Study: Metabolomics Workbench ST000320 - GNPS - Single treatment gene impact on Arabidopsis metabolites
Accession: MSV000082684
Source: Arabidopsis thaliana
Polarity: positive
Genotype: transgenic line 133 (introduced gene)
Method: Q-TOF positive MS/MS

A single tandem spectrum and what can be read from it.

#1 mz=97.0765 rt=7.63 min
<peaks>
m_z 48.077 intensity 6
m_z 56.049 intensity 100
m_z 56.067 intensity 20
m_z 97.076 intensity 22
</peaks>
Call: Ion formula C5H9N2+; adduct and structure open.
Peaks:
  56.049: C3H6N+ loss of C2H3N
  97.076: precursor
